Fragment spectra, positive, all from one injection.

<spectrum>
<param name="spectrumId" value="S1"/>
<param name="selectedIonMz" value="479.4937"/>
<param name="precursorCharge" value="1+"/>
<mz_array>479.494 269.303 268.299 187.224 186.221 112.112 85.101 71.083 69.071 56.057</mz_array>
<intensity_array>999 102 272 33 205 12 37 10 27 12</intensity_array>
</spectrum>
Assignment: Ion C31H63N2O+, likely [M+H]+ of C31H62N2O; structure open. Retention 1303 s.
Peaks: m/z 479.494 precursor | m/z 268.299 C18H38N+ | m/z 186.221 C12H28N+ | m/z 112.112 C7H14N+ | m/z 85.101 C6H13+ | m/z 69.071 C5H9+
Structure candidates for C31H62N2O [M+H]+, most likely first: CCCCCCCCC=CCCCCCCCCNC(=O)NCCCCCCCCCCCC (in silico): 0.18 | none of these: 0.82

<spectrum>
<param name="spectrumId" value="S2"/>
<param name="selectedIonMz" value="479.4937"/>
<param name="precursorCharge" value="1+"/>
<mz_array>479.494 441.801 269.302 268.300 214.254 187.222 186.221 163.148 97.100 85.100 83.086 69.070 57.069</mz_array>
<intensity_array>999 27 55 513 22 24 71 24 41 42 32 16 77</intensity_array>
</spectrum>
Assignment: Ion C31H63N2O+, likely [M+H]+ of C31H62N2O; structure open. Retention 1305 s.
Peaks: m/z 479.494 precursor | m/z 268.300 C18H38N+ | m/z 186.221 C12H28N+ | m/z 163.148 C12H19+ | m/z 97.100 C7H13+ | m/z 83.086 C6H11+ | m/z 57.069 C4H9+
Structure candidates for C31H62N2O [M+H]+, most likely first: CCCCCCCCC=CCCCCCCCCNC(=O)NCCCCCCCCCCCC (in silico): 0.18 | none of these: 0.82

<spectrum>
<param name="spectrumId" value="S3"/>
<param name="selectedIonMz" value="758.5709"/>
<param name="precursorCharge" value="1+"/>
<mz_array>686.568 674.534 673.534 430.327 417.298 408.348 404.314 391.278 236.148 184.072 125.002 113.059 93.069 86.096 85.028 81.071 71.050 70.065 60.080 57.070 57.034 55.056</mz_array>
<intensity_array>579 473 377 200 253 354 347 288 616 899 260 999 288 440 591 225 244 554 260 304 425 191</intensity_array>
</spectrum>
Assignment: Level 3: PC 34:2 | C42H80NO8P | [M+H]+. Retention 1322 s.
Peaks: m/z 408.348 C25H46NO3+ | m/z 184.072 C9H12O4+• | m/z 113.059 C6H9O2+ | m/z 93.069 C7H9+ | m/z 86.096 C5H12N+ | m/z 85.028 C4H5O2+ | m/z 81.071 C6H9+ | m/z 71.050 C4H7O+ | m/z 70.065 C4H8N+ | m/z 60.080 C3H10N+ | m/z 57.070 C4H9+ | m/z 57.034 C3H5O+

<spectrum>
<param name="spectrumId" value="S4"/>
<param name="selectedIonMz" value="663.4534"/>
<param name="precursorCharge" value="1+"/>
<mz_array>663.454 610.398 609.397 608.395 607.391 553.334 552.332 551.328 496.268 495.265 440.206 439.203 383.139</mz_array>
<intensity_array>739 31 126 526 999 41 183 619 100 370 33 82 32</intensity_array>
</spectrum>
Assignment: C42H63O4P, seen as [M+H]+. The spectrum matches Tris(2,4-di-tert-butylphenyl)phosphate, CC(C)(C)c1ccc(OP(=O)(Oc2ccc(C(C)(C)C)cc2C(C)(C)C)Oc2ccc(C(C)(C)C)cc2C(C)(C)C)c(C(C)(C)C)c1 (MSI level 2). (Organic acids and derivatives / Organic phosphoric acids and derivatives). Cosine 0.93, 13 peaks. Retention 1331 s.
Peaks: m/z 663.454 precursor | m/z 607.391 C38H56O4P+ | m/z 551.328 C34H48O4P+ | m/z 495.265 C30H40O4P+ | m/z 439.203 C26H32O4P+

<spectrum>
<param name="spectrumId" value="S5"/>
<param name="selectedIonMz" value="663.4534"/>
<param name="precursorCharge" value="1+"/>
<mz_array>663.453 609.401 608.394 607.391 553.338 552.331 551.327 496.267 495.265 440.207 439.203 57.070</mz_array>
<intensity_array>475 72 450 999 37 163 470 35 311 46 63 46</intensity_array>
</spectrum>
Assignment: Putatively Tris(2,4-di-tert-butylphenyl)phosphate (C42H63O4P, [M+H]+): CC(C)(C)c1ccc(OP(=O)(Oc2ccc(C(C)(C)C)cc2C(C)(C)C)Oc2ccc(C(C)(C)C)cc2C(C)(C)C)c(C(C)(C)C)c1. Belongs to Organic acids and derivatives / Organic phosphoric acids and derivatives. Retention 1336 s.
Peaks: m/z 663.453 precursor | m/z 607.391 C38H56O4P+ | m/z 495.265 C30H40O4P+ | m/z 439.203 C26H32O4P+

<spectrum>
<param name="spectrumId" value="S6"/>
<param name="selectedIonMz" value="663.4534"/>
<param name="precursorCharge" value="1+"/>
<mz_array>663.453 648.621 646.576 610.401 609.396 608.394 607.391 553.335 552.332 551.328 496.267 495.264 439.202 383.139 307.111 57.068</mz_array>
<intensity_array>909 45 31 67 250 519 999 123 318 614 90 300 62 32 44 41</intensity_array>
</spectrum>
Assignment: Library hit: Tris(2,4-di-tert-butylphenyl)phosphate; C42H63O4P; [M+H]+; CC(C)(C)c1ccc(OP(=O)(Oc2ccc(C(C)(C)C)cc2C(C)(C)C)Oc2ccc(C(C)(C)C)cc2C(C)(C)C)c(C(C)(C)C)c1. (Organic acids and derivatives > Organic phosphoric acids and derivatives). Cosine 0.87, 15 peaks. Retention 1338 s.
Peaks: m/z 663.453 precursor | m/z 607.391 C38H56O4P+ | m/z 551.328 C34H48O4P+

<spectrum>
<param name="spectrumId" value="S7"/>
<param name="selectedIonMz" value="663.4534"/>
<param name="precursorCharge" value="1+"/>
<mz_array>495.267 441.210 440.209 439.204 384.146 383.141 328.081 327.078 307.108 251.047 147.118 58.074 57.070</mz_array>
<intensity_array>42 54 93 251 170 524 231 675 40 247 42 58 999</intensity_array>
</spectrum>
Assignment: Ion C42H64O4P+, likely [M+H]+ of C42H63O4P; structure open. Likely class: Organic phosphoric acids and derivatives. Retention 1338 s.
Peaks: m/z 495.267 C30H40O4P+ | m/z 439.204 C26H32O4P+ | m/z 383.141 C22H24O4P+ | m/z 327.078 C18H16O4P+ | m/z 251.047 C12H12O4P+ | m/z 147.118 C11H15+ | m/z 57.070 C4H9+
Structure candidates for C42H63O4P [M+H]+, most likely first: Tris(2,4-di-tert-butylphenyl)phosphate, CC(C)(C)c1ccc(OP(=O)(Oc2ccc(C(C)(C)C)cc2C(C)(C)C)Oc2ccc(C(C)(C)C)cc2C(C)(C)C)c(C(C)(C)C)c1: 0.47 | tris[2-(2,4,4-trimethylpentan-2-yl)phenyl] phosphate, CC(C)(C)CC(C)(C)c1ccccc1OP(=O)(Oc1ccccc1C(C)(C)CC(C)(C)C)Oc1ccccc1C(C)(C)CC(C)(C)C: 0.05 | none of these: 0.48

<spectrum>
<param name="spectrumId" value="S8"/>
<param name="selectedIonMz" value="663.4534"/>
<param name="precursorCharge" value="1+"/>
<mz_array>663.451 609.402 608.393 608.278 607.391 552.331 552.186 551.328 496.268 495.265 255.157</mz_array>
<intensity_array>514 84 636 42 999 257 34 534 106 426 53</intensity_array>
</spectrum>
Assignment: Level 2: Tris(2,4-di-tert-butylphenyl)phosphate | C42H63O4P | [M+H]+ | C(C)(C)(C)c1ccc(OP(=O)(Oc2ccc(C(C)(C)C)cc2C(C)(C)C)Oc2ccc(C(C)(C)C)cc2C(C)(C)C)c(C(C)(C)C)c1. Belongs to Organic phosphoric acids and derivatives. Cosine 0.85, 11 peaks. Retention 1340 s.
Peaks: m/z 663.451 precursor | m/z 607.391 C38H56O4P+ | m/z 551.328 C34H48O4P+ | m/z 495.265 C30H40O4P+

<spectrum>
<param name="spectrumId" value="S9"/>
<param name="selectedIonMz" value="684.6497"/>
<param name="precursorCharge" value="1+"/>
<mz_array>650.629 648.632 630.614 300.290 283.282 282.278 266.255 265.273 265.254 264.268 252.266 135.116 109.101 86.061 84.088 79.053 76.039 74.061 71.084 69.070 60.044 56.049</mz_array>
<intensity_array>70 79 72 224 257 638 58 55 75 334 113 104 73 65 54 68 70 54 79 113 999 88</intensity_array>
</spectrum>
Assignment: Ion C42H86NO5+, likely [M+H]+ of C42H85NO5; structure open. Likely class: Sphingolipids. Retention 1342 s.
Peaks: m/z 300.290 C18H38NO2+ | m/z 135.116 C10H15+ | m/z 109.101 C8H13+ | m/z 86.061 C4H8NO+ | m/z 76.039 C2H6NO2+ | m/z 74.061 C3H8NO+ | m/z 69.070 C5H9+ | m/z 60.044 C2H6NO+ | m/z 56.049 C3H6N+

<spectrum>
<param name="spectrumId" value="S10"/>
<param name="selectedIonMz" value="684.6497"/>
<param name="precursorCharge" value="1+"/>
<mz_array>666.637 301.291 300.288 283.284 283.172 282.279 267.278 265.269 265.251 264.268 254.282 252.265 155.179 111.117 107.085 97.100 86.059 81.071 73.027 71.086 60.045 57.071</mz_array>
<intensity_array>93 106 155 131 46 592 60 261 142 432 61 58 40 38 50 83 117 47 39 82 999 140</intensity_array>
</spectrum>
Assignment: Ion C42H86NO5+, likely [M+H]+ of C42H85NO5; structure open. Likely class: Sphingolipids. Retention 1344 s.
Peaks: m/z 282.279 C18H36NO+ | m/z 264.268 C18H34N+ | m/z 107.085 C8H11+ | m/z 97.100 C7H13+ | m/z 86.059 C4H8NO+ | m/z 81.071 C6H9+ | m/z 71.086 C5H11+ | m/z 60.045 C2H6NO+ | m/z 57.071 C4H9+

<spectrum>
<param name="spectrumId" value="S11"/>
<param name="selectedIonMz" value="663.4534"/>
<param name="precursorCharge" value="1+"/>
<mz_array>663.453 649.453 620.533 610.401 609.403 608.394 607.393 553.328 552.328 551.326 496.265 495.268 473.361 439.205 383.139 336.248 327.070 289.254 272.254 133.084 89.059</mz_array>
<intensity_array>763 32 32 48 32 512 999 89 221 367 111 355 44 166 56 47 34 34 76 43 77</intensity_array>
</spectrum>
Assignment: Level 2: Tris(2,4-di-tert-butylphenyl)phosphate | C42H63O4P | [M+H]+ | c1(OP(=O)(Oc2ccc(C(C)(C)C)cc2C(C)(C)C)Oc2ccc(C(C)(C)C)cc2C(C)(C)C)ccc(C(C)(C)C)cc1C(C)(C)C. Class: Organic phosphoric acids and derivatives. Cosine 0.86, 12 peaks. Retention 1344 s.
Peaks: m/z 663.453 precursor | m/z 607.393 C38H56O4P+ | m/z 495.268 C30H40O4P+

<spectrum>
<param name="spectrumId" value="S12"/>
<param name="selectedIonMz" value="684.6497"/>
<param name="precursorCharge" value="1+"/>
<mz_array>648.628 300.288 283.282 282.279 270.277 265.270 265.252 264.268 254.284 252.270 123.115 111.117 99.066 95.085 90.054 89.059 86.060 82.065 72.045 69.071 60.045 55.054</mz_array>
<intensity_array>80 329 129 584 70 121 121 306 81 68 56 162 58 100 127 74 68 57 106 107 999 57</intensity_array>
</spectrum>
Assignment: Ion C42H86NO5+, likely [M+H]+ of C42H85NO5; structure open. Likely class: Sphingolipids. Retention 1345 s.
Peaks: m/z 648.628 C42H82NO3+ | m/z 282.279 C18H36NO+ | m/z 265.252 C18H33O+ | m/z 264.268 C18H34N+ | m/z 254.284 C17H36N+ | m/z 111.117 C8H15+ | m/z 95.085 C7H11+ | m/z 90.054 C3H8NO2+ | m/z 86.060 C4H8NO+ | m/z 82.065 C5H8N+ | m/z 72.045 C3H6NO+ | m/z 69.071 C5H9+ | m/z 60.045 C2H6NO+ | m/z 55.054 C4H7+

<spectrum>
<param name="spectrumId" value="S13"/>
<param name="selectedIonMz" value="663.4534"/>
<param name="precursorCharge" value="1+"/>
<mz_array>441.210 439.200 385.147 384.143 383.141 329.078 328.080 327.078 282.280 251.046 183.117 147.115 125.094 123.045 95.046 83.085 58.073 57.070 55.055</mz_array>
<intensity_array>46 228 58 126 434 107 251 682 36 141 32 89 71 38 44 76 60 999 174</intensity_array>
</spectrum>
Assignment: Ion C42H64O4P+, likely [M+H]+ of C42H63O4P; structure open. Likely class: Organic phosphoric acids and derivatives. Retention 1346 s.
Peaks: m/z 383.141 C22H24O4P+ | m/z 327.078 C18H16O4P+ | m/z 251.046 C12H12O4P+ | m/z 83.085 C6H11+ | m/z 57.070 C4H9+ | m/z 55.055 C4H7+
Structure candidates for C42H63O4P [M+H]+, most likely first: Tris(2,4-di-tert-butylphenyl)phosphate, CC(C)(C)c1ccc(OP(=O)(Oc2ccc(C(C)(C)C)cc2C(C)(C)C)Oc2ccc(C(C)(C)C)cc2C(C)(C)C)c(C(C)(C)C)c1: 0.45 | tris[2-(2,4,4-trimethylpentan-2-yl)phenyl] phosphate, CC(C)(C)CC(C)(C)c1ccccc1OP(=O)(Oc1ccccc1C(C)(C)CC(C)(C)C)Oc1ccccc1C(C)(C)CC(C)(C)C: 0.05 | none of these: 0.50

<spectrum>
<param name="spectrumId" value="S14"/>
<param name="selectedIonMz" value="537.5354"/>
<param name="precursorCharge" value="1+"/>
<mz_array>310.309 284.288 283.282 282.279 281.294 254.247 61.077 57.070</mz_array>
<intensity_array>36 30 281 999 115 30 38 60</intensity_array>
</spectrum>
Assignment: Ion C34H69N2O2+, likely [M+H]+ of C34H68N2O2; structure open. Retention 1347 s.
Peaks: m/z 282.279 C18H36NO+ | m/z 281.294 C18H37N2+ | m/z 57.070 C4H9+
Structure candidates for C34H68N2O2 [M+H]+, most likely first: N-[2-(hexadecanoylamino)ethyl]hexadecanamide, CCCCCCCCCCCCCCCC(=O)NCCNC(=O)CCCCCCCCCCCCCCC: 0.50 | none of these: 0.50

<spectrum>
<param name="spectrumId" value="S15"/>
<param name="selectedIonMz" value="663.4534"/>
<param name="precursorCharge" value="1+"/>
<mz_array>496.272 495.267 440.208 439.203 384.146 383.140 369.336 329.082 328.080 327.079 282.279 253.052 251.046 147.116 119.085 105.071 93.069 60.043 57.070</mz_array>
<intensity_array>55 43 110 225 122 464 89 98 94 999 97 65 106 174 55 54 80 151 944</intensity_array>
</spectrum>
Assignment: Ion C42H64O4P+, likely [M+H]+ of C42H63O4P; structure open. Retention 1349 s.
Peaks: m/z 495.267 C30H40O4P+ | m/z 439.203 C26H32O4P+ | m/z 383.140 C22H24O4P+ | m/z 327.079 C18H16O4P+ | m/z 251.046 C12H12O4P+ | m/z 147.116 C11H15+ | m/z 93.069 C7H9+ | m/z 57.070 C4H9+
Structure candidates for C42H63O4P [M+H]+, most likely first: Tris(2,4-di-tert-butylphenyl)phosphate, CC(C)(C)c1ccc(OP(=O)(Oc2ccc(C(C)(C)C)cc2C(C)(C)C)Oc2ccc(C(C)(C)C)cc2C(C)(C)C)c(C(C)(C)C)c1: 0.46 | tris[2-(2,4,4-trimethylpentan-2-yl)phenyl] phosphate, CC(C)(C)CC(C)(C)c1ccccc1OP(=O)(Oc1ccccc1C(C)(C)CC(C)(C)C)Oc1ccccc1C(C)(C)CC(C)(C)C: 0.05 | none of these: 0.49

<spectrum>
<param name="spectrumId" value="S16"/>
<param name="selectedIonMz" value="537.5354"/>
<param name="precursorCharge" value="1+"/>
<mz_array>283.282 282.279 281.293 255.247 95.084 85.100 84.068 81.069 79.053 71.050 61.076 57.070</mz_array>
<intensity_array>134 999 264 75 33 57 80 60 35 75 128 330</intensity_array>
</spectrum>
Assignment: The ion is C34H69N2O2+. Retention 1351 s.
Peaks: m/z 282.279 C18H36NO+ | m/z 85.100 C6H13+ | m/z 81.069 C6H9+ | m/z 61.076 C2H9N2+ | m/z 57.070 C4H9+

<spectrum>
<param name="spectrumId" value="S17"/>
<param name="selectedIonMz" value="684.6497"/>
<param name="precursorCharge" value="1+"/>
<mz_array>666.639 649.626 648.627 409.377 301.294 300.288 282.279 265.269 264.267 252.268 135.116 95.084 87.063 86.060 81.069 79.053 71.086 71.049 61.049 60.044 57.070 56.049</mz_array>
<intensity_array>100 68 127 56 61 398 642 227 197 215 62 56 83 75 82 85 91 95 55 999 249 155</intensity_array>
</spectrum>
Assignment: Ion C42H86NO5+, likely [M+H]+ of C42H85NO5; structure open. Likely class: Sphingolipids. Retention 1351 s.
Peaks: m/z 666.639 C42H84NO4+ | m/z 282.279 C18H36NO+ | m/z 252.268 C17H34N+ | m/z 135.116 C10H15+ | m/z 86.060 C4H8NO+ | m/z 71.086 C5H11+ | m/z 71.049 C4H7O+ | m/z 60.044 C2H6NO+ | m/z 57.070 C4H9+ | m/z 56.049 C3H6N+

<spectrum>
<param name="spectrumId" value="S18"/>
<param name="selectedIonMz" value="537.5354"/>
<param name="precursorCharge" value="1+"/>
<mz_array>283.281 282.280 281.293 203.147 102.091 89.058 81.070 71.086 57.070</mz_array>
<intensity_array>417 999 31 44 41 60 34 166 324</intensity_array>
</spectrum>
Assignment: The ion is C34H69N2O2+. Retention 1353 s.
Peaks: m/z 282.280 C18H36NO+ | m/z 102.091 C5H12NO+ | m/z 71.086 C5H11+ | m/z 57.070 C4H9+

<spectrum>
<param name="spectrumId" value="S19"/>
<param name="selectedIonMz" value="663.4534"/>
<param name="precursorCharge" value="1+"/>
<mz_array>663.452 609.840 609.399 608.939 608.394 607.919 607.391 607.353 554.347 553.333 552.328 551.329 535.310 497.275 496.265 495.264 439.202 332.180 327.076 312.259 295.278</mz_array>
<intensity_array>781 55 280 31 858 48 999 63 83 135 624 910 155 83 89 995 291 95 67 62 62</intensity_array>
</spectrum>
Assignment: [M+H]+ of Tris(2,4-di-tert-butylphenyl)phosphate (C42H63O4P); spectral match. CC(C)(C)c1ccc(OP(=O)(Oc2ccc(C(C)(C)C)cc2C(C)(C)C)Oc2ccc(C(C)(C)C)cc2C(C)(C)C)c(C(C)(C)C)c1. Compound class: Organic acids and derivatives > Organic phosphoric acids and derivatives. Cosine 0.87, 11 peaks. Retention 1353 s.
Peaks: m/z 663.452 precursor | m/z 607.391 C38H56O4P+ | m/z 551.329 C34H48O4P+ | m/z 439.202 C26H32O4P+

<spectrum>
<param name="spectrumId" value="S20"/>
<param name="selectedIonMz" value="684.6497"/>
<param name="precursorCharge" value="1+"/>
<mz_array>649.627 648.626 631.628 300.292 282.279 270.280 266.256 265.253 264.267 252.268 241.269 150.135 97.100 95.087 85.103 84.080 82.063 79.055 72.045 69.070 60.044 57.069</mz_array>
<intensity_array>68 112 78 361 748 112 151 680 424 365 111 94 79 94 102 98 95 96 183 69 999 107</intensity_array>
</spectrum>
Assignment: Ion C42H86NO5+, likely [M+H]+ of C42H85NO5; structure open. Likely class: Sphingolipids. Retention 1354 s.
Peaks: m/z 282.279 C18H36NO+ | m/z 270.280 C17H36NO+ | m/z 265.253 C18H33O+ | m/z 252.268 C17H34N+ | m/z 72.045 C3H6NO+ | m/z 69.070 C5H9+ | m/z 60.044 C2H6NO+ | m/z 57.069 C4H9+

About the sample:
Organism: Tolypocladium inflatum
Acquired on: 6545 Q-TOF LC/MS
Preparation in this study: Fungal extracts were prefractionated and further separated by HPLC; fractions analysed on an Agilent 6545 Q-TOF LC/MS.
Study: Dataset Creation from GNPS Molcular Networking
